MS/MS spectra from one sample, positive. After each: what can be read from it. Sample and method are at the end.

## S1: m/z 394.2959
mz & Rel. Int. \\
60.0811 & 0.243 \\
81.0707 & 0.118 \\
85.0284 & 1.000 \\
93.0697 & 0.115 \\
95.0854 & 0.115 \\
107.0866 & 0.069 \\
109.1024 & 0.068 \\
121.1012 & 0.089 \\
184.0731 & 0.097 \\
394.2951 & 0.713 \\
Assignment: Ion formula C23H40NO4+; adduct and structure open. Likely class: Fatty Acyls. RT = 4.7 min.
Peak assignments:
- 394.2951 C23H40NO4+ precursor
- 121.1012 C9H13+
- 95.0854 C7H11+
- 93.0697 C7H9+
- 85.0284 C4H5O2+
- 81.0707 C6H9+
- 60.0811 C3H10N+

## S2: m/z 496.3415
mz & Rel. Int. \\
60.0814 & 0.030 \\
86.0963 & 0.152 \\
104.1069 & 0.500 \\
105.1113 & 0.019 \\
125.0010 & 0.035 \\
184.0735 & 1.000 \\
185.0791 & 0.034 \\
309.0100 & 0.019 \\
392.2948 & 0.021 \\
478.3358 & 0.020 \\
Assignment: Lipid: LPC 16:0 (C24H50NO7P, [M+H]+). Branching and the place of the chain on the backbone are not determined. RT = 4.7 min.
Peak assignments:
- 184.0735 C5H15NO4P+
- 104.1069 C5H14NO+
- 86.0963 C5H12N+

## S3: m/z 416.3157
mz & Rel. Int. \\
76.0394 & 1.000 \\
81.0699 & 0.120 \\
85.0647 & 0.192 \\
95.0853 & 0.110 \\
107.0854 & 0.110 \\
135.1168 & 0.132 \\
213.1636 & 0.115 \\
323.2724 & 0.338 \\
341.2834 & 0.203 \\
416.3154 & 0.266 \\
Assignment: Ion formula C26H42NO3+; adduct and structure open. Likely class: Steroids and steroid derivatives. RT = 4.4 min.
Peak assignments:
- 416.3154 C26H42NO3+ precursor
- 341.2834 C24H37O+ (loss of C2H5NO2)
- 323.2724 C24H35+ (loss of C2H7NO3)
- 213.1636 C16H21+
- 135.1168 C10H15+
- 107.0854 C8H11+
- 95.0853 C7H11+
- 85.0647 C5H9O+
- 81.0699 C6H9+
- 76.0394 C2H6NO2+

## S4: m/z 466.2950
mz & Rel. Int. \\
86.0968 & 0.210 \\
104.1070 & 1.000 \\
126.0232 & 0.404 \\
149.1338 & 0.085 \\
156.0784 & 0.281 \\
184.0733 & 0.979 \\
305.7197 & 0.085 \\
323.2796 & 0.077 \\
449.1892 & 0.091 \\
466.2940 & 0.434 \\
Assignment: Level 3: LPC 14:1 | C22H44NO7P | [M+H]+. RT = 4.5 min.
Peak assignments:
- 466.2940 C22H45NO7P+ precursor
- 184.0733 C5H15NO4P+
- 156.0784 C4H15NO3P+
- 104.1070 C5H14NO+
- 86.0968 C5H12N+

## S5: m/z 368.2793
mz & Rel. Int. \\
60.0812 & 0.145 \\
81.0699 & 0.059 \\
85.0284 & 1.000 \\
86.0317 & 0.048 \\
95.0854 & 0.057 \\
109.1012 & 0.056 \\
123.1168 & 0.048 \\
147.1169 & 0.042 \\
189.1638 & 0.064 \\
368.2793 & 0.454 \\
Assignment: Ion formula C21H38NO4+; adduct and structure open. Likely class: Fatty Acyls. RT = 4.4 min.
Peak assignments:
- 368.2793 C21H38NO4+ precursor
- 189.1638 C14H21+
- 147.1169 C11H15+
- 123.1168 C9H15+
- 109.1012 C8H13+
- 95.0854 C7H11+
- 85.0284 C4H5O2+
- 81.0699 C6H9+
- 60.0812 C3H10N+

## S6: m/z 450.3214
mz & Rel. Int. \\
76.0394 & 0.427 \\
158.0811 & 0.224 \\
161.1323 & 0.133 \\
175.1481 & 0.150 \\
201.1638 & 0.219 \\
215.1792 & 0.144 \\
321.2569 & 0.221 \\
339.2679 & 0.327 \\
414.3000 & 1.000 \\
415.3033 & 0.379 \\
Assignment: Putatively Glycoursodeoxycholic acid (C26H43NO5, [M+H]+): CC(CCC(=O)NCC(=O)O)C1CCC2C3C(O)CC4CC(O)CCC4(C)C3CCC12C. (Lipids and lipid-like molecules > Steroids and steroid derivatives). RT = 4.4 min.
Peak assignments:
- 414.3000 C26H40NO3+ (loss of 2 H2O)
- 339.2679 C24H35O+
- 321.2569 C24H33+
- 215.1792 C16H23+
- 201.1638 C15H21+
- 175.1481 C13H19+
- 161.1323 C12H17+
- 158.0811 C7H12NO3+
- 76.0394 C2H6NO2+

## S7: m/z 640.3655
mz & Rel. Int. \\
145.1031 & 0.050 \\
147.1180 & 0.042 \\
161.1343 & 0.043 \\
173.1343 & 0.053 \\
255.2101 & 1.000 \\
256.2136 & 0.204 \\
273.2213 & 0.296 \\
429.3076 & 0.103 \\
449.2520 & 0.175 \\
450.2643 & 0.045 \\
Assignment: Ion C33H54NO11+, likely [M+NH4]+ of C33H50O11; structure open. Likely class: Steroids and steroid derivatives. RT = 4.7 min.
Peak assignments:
- 449.2520 C25H37O7+
- 273.2213 C19H29O+
- 255.2101 C19H27+

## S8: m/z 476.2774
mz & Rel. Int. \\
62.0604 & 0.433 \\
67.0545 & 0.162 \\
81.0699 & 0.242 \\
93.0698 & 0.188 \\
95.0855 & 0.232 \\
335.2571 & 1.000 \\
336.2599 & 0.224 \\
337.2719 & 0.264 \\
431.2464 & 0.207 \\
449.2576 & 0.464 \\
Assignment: LPE 18:3, C23H42NO7P, [M+H]+; lysophosphatidylethanolamine by its class-specific fragments. RT = 4.9 min.
Peak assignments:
- 337.2719 C21H37O3+
- 335.2571 C21H35O3+
- 95.0855 C7H11+
- 93.0698 C7H9+
- 81.0699 C6H9+
- 67.0545 C5H7+
- 62.0604 C2H8NO+

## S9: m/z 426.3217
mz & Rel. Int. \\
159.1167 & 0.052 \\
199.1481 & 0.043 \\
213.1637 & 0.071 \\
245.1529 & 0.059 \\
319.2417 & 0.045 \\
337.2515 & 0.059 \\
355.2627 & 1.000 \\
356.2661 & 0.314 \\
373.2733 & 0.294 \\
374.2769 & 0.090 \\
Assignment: Putatively cholic acid (C24H40O5, [M+NH4]+): CC(CCC(=O)O)C1CCC2C3C(O)CC4CC(O)CCC4(C)C3CC(O)C12C. Belongs to Steroids and steroid derivatives. RT = 4.2 min.
Peak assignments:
- 373.2733 C24H37O3+ (loss of 2 H2O + NH3)
- 355.2627 C24H35O2+ (loss of H9NO3)
- 337.2515 C24H33O+ (loss of H11NO4)
- 213.1637 C16H21+
- 199.1481 C15H19+
- 159.1167 C12H15+

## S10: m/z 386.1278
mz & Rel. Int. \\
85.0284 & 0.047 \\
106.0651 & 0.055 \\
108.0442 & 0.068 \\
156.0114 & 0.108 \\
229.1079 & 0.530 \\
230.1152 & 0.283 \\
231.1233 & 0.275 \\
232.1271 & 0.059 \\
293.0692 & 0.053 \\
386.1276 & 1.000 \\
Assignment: Level 3: related to the [M+H]+ ion of Sulfapyrazole, Cc1cc(NS(=O)(=O)c2ccc(N)cc2)n(-c2ccccc2)n1, with +C2H3NO (+57.0215 Da). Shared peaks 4, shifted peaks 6. That gives C18H19N5O3S ([M+H]+). The scaffold is a hypothesis. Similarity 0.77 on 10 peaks. RT = 4.4 min.
Peak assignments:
- 386.1276 C18H20N5O3S+ precursor
- 293.0692 C12H13N4O3S+ (loss of C6H7N)
- 231.1233 C12H15N4O+
- 230.1152 C12H14N4O+•
- 229.1079 C12H13N4O+
- 156.0114 C6H6NO2S+
- 108.0442 C6H6NO+
- 106.0651 C7H8N+

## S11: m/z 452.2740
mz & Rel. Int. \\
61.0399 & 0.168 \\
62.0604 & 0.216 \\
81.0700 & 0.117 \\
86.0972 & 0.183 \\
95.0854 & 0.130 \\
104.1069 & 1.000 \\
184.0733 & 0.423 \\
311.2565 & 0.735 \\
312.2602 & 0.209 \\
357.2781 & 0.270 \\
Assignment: Ion formula C21H43NO7P+; adduct and structure open. Likely class: Glycerophospholipids. RT = 4.9 min.
Peak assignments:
- 311.2565 C19H35O3+
- 184.0733 C5H15NO4P+
- 104.1069 C5H14NO+
- 95.0854 C7H11+
- 86.0972 C5H12N+
- 81.0700 C6H9+
- 62.0604 C2H8NO+

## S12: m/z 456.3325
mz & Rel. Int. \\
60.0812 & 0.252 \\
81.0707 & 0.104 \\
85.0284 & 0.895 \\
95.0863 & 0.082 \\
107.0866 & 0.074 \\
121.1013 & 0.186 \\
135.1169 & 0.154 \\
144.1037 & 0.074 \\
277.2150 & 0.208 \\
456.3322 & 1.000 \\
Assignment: [M+H]+ of CAR 18:2;O2, C25H45NO6 (rule-based lipid annotation). RT = 4.3 min.
Peak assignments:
- 456.3322 C25H46NO6+ precursor
- 277.2150 C18H29O2+
- 135.1169 C10H15+
- 121.1013 C9H13+
- 95.0863 C7H11+
- 85.0284 C4H5O2+
- 81.0707 C6H9+
- 60.0812 C3H10N+

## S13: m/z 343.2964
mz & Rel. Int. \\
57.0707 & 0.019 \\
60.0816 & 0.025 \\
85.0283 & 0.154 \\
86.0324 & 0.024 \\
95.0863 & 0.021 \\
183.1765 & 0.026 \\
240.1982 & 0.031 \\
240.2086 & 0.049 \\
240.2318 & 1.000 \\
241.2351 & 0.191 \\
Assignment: [M]+ of C19H39N2O3: Lauramidopropyl betaine, CCCCCCCCCCCC(=O)NCCC[N+](C)(C)CC(=O)[O-], or an isomer much like it. Likely class: Carboxylic acids and derivatives. RT = 4.2 min.
Peak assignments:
- 240.2318 C15H30NO+
- 85.0283 C4H5O2+
Candidates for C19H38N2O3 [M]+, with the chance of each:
- Lauramidopropyl betaine, CCCCCCCCCCCC(=O)NCCC[N+](C)(C)CC(=O)[O-] 98%
- something else 2%

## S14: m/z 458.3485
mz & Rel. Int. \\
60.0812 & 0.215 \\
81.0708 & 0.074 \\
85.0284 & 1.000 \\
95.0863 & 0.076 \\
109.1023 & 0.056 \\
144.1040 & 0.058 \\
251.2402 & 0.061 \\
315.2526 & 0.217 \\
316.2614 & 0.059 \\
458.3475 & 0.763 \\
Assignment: Lipid: CAR 18:1;O2 (C25H47NO6, [M+H]+). RT = 4.5 min.
Peak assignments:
- 458.3475 C25H48NO6+ precursor
- 315.2526 C18H35O4+
- 95.0863 C7H11+
- 85.0284 C4H5O2+
- 81.0708 C6H9+
- 60.0812 C3H10N+

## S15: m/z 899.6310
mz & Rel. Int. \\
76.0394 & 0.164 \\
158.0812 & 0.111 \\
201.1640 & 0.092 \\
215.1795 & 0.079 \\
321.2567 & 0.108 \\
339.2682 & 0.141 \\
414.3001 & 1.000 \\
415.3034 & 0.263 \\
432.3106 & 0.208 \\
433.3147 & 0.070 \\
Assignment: Ion formula C52H87N2O10+; adduct and structure open. Likely class: Steroids and steroid derivatives. RT = 4.4 min.
Peak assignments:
- 432.3106 C26H42NO4+
- 414.3001 C26H40NO3+
- 339.2682 C24H35O+
- 321.2567 C24H33+
- 215.1795 C16H23+
- 201.1640 C15H21+
- 158.0812 C7H12NO3+
- 76.0394 C2H6NO2+
Candidates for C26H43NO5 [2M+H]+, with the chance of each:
- glycodeoxycholic acid, CC(CCC(=O)NCC(=O)O)C1CCC2C3CCC4CC(O)CCC4(C)C3CC(O)C12C 30%
- Glycoursodeoxycholic acid, CC(CCC(=O)NCC(=O)O)C1CCC2C3C(O)CC4CC(O)CCC4(C)C3CCC12C 29%
- Glycohyodeoxycholic acid, CC(CCC(=O)NCC(=O)O)C1CCC2C3CC(O)C4CC(O)CCC4(C)C3CCC12C 4%
- something else 37%

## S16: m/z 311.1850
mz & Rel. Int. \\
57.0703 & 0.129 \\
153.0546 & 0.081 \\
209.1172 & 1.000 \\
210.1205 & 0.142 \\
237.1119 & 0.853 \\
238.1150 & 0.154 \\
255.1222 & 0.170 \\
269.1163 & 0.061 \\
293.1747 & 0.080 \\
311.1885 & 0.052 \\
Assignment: Ion formula probably C17H27O5+. RT = 4.5 min.
Peak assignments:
- 311.1885 C17H27O5+ precursor
- 293.1747 C17H25O4+ (loss of H2O)
- 255.1222 C13H19O5+ (loss of C4H8)
- 237.1119 C13H17O4+ (loss of C4H10O)
- 209.1172 C12H17O3+
- 153.0546 C8H9O3+
- 57.0703 C4H9+

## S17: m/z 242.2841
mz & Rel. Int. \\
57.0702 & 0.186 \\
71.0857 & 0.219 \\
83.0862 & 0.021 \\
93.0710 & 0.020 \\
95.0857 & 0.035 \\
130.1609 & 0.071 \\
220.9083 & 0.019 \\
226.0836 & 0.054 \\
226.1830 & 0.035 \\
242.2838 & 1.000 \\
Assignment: Ion formula C16H36N+; adduct and structure open. Likely class: Organonitrogen compounds. RT = 4.4 min.
Peak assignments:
- 242.2838 C16H36N+ precursor
- 83.0862 C6H11+
- 71.0857 C5H11+
- 57.0702 C4H9+

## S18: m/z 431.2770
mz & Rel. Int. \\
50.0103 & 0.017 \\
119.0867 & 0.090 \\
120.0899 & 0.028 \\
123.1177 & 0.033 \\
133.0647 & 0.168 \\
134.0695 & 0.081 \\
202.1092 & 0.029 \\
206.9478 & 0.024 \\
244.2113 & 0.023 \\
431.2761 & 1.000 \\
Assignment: [M+Na]+ of C24H40O5: cholic acid, CC(CCC(=O)O)C1CCC2C3C(O)CC4CC(O)CCC4(C)C3CC(O)C12C, or an isomer much like it. Likely class: Steroids and steroid derivatives. Another ion of the same compound would help confirm this. RT = 4.3 min.
Peak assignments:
- 431.2761 C24H40NaO5+ precursor
- 133.0647 C9H9O+
- 123.1177 C9H15+

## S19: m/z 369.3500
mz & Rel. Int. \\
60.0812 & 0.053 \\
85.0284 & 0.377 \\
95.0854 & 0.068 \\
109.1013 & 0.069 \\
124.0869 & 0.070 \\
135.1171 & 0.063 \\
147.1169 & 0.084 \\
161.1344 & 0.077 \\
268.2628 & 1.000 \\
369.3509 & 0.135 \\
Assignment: Ion formula C22H45N2O2+; adduct and structure open. RT = 4.7 min.
Peak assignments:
- 369.3509 C22H45N2O2+ precursor
- 268.2628 C17H34NO+
- 147.1169 C11H15+
- 135.1171 C10H15+
- 109.1013 C8H13+
- 95.0854 C7H11+
- 85.0284 C4H5O2+
- 60.0812 C3H10N+

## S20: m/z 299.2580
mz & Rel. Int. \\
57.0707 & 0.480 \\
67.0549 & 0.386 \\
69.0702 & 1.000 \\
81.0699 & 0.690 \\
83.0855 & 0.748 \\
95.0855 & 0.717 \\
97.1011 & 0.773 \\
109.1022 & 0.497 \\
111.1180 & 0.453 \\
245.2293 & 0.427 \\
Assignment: Ion formula C18H35O3+; adduct and structure open. RT = 4.6 min.
Peak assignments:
- 97.1011 C7H13+
- 95.0855 C7H11+
- 83.0855 C6H11+
- 81.0699 C6H9+
- 69.0702 C5H9+
- 67.0549 C5H7+
- 57.0707 C4H9+

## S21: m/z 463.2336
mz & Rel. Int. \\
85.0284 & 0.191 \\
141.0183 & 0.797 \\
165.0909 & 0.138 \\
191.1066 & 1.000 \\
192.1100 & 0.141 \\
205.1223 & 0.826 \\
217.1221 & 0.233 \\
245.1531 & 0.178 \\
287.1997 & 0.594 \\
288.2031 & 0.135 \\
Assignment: Ion formula C25H35O8+; adduct and structure open. RT = 4.5 min.
Peak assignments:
- 287.1997 C19H27O2+
- 245.1531 C16H21O2+
- 217.1221 C14H17O2+
- 205.1223 C13H17O2+
- 191.1066 C12H15O2+
- 165.0909 C10H13O2+
- 141.0183 C6H5O4+
- 85.0284 C4H5O2+

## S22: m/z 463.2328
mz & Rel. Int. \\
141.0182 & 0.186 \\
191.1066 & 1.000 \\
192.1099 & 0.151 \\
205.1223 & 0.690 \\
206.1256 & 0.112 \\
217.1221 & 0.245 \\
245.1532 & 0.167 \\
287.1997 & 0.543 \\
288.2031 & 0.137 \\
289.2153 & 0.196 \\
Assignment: Ion formula C25H35O8+; adduct and structure open. RT = 4.9 min.
Peak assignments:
- 289.2153 C19H29O2+
- 287.1997 C19H27O2+
- 245.1532 C16H21O2+
- 217.1221 C14H17O2+
- 205.1223 C13H17O2+
- 191.1066 C12H15O2+
- 141.0182 C6H5O4+

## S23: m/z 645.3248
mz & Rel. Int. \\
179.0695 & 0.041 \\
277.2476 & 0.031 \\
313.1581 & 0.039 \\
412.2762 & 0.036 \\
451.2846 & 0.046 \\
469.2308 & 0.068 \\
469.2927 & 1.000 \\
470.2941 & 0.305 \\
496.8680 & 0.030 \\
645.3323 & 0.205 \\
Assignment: Ion C33H50NaO11+, likely [M+Na]+ of C33H50O11; structure open. Likely class: Steroids and steroid derivatives. RT = 4.7 min.
Peak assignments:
- 469.2927 C27H42NaO5+
- 179.0695 C10H11O3+

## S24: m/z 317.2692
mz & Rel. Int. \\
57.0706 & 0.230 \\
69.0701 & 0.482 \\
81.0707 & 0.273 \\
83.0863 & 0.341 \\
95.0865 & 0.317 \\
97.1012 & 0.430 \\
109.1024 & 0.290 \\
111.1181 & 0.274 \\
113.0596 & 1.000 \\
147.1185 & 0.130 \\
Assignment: Ion C18H37O4+, likely [M+H]+ of C18H36O4; structure open. Likely class: Fatty Acyls. RT = 4.6 min.
Peak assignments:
- 113.0596 C6H9O2+
- 97.1012 C7H13+
- 95.0865 C7H11+
- 83.0863 C6H11+
- 81.0707 C6H9+
- 69.0701 C5H9+
- 57.0706 C4H9+

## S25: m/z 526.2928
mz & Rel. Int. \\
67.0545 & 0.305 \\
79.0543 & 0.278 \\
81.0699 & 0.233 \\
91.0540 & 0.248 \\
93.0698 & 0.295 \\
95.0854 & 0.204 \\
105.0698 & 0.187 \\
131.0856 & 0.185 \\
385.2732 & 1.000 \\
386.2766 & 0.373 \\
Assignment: Ion formula C27H45NO7P+; adduct and structure open. Likely class: Glycerophospholipids. RT = 5.0 min.
Peak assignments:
- 385.2732 C25H37O3+
- 131.0856 C10H11+
- 105.0698 C8H9+
- 95.0854 C7H11+
- 93.0698 C7H9+
- 91.0540 C7H7+
- 81.0699 C6H9+
- 79.0543 C6H7+
- 67.0545 C5H7+

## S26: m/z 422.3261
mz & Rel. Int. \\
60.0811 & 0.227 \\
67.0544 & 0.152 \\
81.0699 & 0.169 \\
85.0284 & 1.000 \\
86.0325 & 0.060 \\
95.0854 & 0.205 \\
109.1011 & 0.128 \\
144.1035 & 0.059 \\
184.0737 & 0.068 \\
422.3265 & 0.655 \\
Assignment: Ion formula C25H44NO4+; adduct and structure open. Likely class: Fatty Acyls. RT = 4.9 min.
Peak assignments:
- 422.3265 C25H44NO4+ precursor
- 109.1011 C8H13+
- 95.0854 C7H11+
- 85.0284 C4H5O2+
- 81.0699 C6H9+
- 67.0544 C5H7+
- 60.0811 C3H10N+

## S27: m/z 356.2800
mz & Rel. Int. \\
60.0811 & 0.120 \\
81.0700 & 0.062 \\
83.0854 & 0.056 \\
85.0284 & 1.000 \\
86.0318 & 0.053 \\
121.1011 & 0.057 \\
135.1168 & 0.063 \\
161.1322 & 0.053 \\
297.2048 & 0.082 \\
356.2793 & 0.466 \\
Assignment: [M+H]+ of CAR 13:1, C20H37NO4 (rule-based lipid annotation). RT = 4.4 min.
Peak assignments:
- 356.2793 C20H38NO4+ precursor
- 297.2048 C17H29O4+ (loss of C3H9N)
- 161.1322 C12H17+
- 135.1168 C10H15+
- 121.1011 C9H13+
- 85.0284 C4H5O2+
- 83.0854 C6H11+
- 81.0700 C6H9+
- 60.0811 C3H10N+

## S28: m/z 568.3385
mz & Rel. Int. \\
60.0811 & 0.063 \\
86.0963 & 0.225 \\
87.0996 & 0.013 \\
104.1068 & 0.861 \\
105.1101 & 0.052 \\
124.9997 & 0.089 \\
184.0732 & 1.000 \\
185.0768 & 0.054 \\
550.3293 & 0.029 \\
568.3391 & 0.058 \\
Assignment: Lipid: LPC 22:6 (C30H50NO7P, [M+H]+). The chain is known only by its carbons and double bonds. RT = 5.0 min.
Peak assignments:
- 568.3391 C30H51NO7P+ precursor
- 184.0732 C5H15NO4P+
- 124.9997 C2H6O4P+
- 104.1068 C5H14NO+
- 86.0963 C5H12N+
- 60.0811 C3H10N+

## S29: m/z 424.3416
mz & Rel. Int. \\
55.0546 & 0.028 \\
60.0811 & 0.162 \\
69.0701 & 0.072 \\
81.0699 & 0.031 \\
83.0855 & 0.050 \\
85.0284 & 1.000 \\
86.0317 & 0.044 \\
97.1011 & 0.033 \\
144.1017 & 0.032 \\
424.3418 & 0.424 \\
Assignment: Ion formula C25H46NO4+; adduct and structure open. Likely class: Fatty Acyls. RT = 5.0 min.
Peak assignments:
- 424.3418 C25H46NO4+ precursor
- 85.0284 C4H5O2+
- 83.0855 C6H11+
- 69.0701 C5H9+
- 60.0811 C3H10N+

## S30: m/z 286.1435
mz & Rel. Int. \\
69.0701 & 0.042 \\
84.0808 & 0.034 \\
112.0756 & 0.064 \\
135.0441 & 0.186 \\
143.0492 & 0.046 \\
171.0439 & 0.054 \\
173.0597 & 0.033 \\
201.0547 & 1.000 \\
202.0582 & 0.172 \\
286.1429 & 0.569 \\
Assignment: [M+H]+ of Piperine (C17H19NO3); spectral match. O=C(C=CC=Cc1ccc2c(c1)OCO2)N1CCCCC1. RT = 4.5 min.
Peak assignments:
- 286.1429 C17H20NO3+ precursor
- 201.0547 C12H9O3+ (loss of C5H11N)
- 173.0597 C11H9O2+
- 171.0439 C11H7O2+
- 143.0492 C10H7O+
- 135.0441 C8H7O2+
- 112.0756 C6H10NO+
- 84.0808 C5H10N+ tetrahydropyridinium (piperidine type)
- 69.0701 C5H9+

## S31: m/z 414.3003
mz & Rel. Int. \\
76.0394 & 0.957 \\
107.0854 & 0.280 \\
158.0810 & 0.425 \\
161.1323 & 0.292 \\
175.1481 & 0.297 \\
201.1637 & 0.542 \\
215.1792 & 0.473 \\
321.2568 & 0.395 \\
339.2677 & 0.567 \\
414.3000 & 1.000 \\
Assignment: Ion formula C26H40NO3+; adduct and structure open. Likely class: Steroids and steroid derivatives. May be an in-source fragment. RT = 4.4 min.
Peak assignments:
- 414.3000 C26H40NO3+ precursor
- 339.2677 C24H35O+ (loss of C2H5NO2)
- 321.2568 C24H33+ (loss of C2H7NO3)
- 215.1792 C16H23+
- 201.1637 C15H21+
- 175.1481 C13H19+
- 161.1323 C12H17+
- 158.0810 C7H12NO3+
- 107.0854 C8H11+
- 76.0394 C2H6NO2+

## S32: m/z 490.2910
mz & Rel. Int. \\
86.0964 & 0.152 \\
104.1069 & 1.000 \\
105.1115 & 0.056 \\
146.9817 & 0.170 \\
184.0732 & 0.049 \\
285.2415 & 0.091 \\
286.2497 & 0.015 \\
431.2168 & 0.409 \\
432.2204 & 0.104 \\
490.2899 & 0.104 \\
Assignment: Lipid LPC 14:0 (C22H46NO7P, [M+Na]+), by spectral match. RT = 4.8 min.
Peak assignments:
- 490.2899 C22H46NNaO7P+ precursor
- 431.2168 C19H37NaO7P+ (loss of C3H9N)
- 285.2415 C17H33O3+
- 146.9817 C2H5NaO4P+
- 104.1069 C5H14NO+
- 86.0964 C5H12N+

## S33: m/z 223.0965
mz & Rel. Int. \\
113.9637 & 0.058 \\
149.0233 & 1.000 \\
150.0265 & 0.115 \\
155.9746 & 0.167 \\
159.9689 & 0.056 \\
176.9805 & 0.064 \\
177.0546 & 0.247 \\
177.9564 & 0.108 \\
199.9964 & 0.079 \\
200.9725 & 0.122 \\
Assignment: C12H14O4, seen as [M+H]+; assigned to Diethyl phthalate, CCOC(=O)c1ccccc1C(=O)OCC. Likely class: Benzene and substituted derivatives. RT = 4.2 min.
Peak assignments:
- 177.0546 C10H9O3+ (loss of C2H6O)
- 149.0233 C8H5O3+ (loss of C4H10O)
Candidates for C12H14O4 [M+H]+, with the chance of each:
- Diethyl phthalate, CCOC(=O)c1ccccc1C(=O)OCC 93%
- something else 7%

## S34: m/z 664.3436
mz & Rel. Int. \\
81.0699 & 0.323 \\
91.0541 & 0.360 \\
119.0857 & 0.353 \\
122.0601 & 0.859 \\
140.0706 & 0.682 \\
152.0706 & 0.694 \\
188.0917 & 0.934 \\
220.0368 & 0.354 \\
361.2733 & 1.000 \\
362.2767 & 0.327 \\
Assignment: Ion C31H55NO12P+, likely [M+H]+ of C31H54NO12P; structure open. RT = 4.9 min.
Peak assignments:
- 361.2733 C23H37O3+
- 220.0368 C7H11NO5P+
- 188.0917 C8H14NO4+
- 152.0706 C8H10NO2+
- 140.0706 C7H10NO2+
- 122.0601 C7H8NO+
- 119.0857 C9H11+
- 91.0541 C7H7+
- 81.0699 C6H9+
Candidates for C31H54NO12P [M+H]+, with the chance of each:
- CCCCCC=CCC=CCC=CCC=CCCCC(=O)OC(CO)COP(=O)(O)OCCNCC1(O)OCC(O)C(O)C1O (in silico) 14%
- CCCCCC=CCC=CCC=CCC=CCCCC(=O)OCC(O)COP(=O)(O)OCCNCC1(O)OCC(O)C(O)C1O (in silico) 8%
- something else 78%

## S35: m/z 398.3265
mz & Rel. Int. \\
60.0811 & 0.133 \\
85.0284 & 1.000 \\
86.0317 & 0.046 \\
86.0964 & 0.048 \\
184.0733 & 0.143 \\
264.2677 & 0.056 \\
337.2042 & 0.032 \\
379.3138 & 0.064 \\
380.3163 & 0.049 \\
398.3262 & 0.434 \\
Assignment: acylcarnitine; CAR 16:1; C23H43NO4; [M+H]+. RT = 5.0 min.
Peak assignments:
- 398.3262 C23H44NO4+ precursor
- 380.3163 C23H42NO3+ (loss of H2O)
- 264.2677 C18H34N+
- 184.0733 C9H12O4+•
- 86.0964 C5H12N+
- 85.0284 C4H5O2+
- 60.0811 C3H10N+

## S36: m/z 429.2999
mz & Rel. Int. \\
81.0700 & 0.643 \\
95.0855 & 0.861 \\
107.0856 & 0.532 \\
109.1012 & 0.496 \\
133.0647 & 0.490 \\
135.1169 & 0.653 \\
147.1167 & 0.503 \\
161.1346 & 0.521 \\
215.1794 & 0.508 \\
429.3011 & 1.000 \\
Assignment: Ion formula C27H41O4+; adduct and structure open. Likely class: Steroids and steroid derivatives. RT = 4.9 min.
Peak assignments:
- 429.3011 C27H41O4+ precursor
- 215.1794 C16H23+
- 147.1167 C11H15+
- 135.1169 C10H15+
- 133.0647 C9H9O+
- 109.1012 C8H13+
- 107.0856 C8H11+
- 95.0855 C7H11+
- 81.0700 C6H9+

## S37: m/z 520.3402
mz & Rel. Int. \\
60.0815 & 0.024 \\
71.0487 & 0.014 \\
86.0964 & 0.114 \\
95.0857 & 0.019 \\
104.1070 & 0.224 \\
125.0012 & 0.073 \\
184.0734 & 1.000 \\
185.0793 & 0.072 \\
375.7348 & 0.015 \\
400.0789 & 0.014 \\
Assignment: Level 3: LPC 18:2 | C26H50NO7P | [M+H]+. RT = 4.7 min.
Peak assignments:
- 184.0734 C5H15NO4P+
- 104.1070 C5H14NO+
- 86.0964 C5H12N+

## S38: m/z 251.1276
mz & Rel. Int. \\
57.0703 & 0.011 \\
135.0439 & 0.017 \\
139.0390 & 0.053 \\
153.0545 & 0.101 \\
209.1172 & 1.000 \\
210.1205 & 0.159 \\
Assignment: Ion formula C14H19O4+; adduct and structure open. RT = 4.5 min.
Peak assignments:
- 209.1172 C12H17O3+ (loss of C2H2O)
- 153.0545 C8H9O3+ (loss of C6H10O)
- 139.0390 C7H7O3+
Candidates, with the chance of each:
- CCCCCc1oc(CCC(=O)O)c(C(=O)O)c1C as [M+H-H2O]+ 12%
- (7-methoxy-2,2-dimethyl-3,4-dihydrochromen-6-yl) acetate, COc1cc2c(cc1OC(C)=O)CCC(C)(C)O2 as [M+H]+ 10%
- something else 78%

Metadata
Organism: Homo sapiens
Acquired on: Q Exactive
Study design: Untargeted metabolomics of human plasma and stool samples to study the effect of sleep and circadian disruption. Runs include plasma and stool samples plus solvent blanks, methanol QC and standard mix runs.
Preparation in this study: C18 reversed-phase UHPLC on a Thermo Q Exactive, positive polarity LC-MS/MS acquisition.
Method: C18 RP-UHPLC, positive mode, Q Exactive
Material: blood plasma
Project: ONR HumanStudy
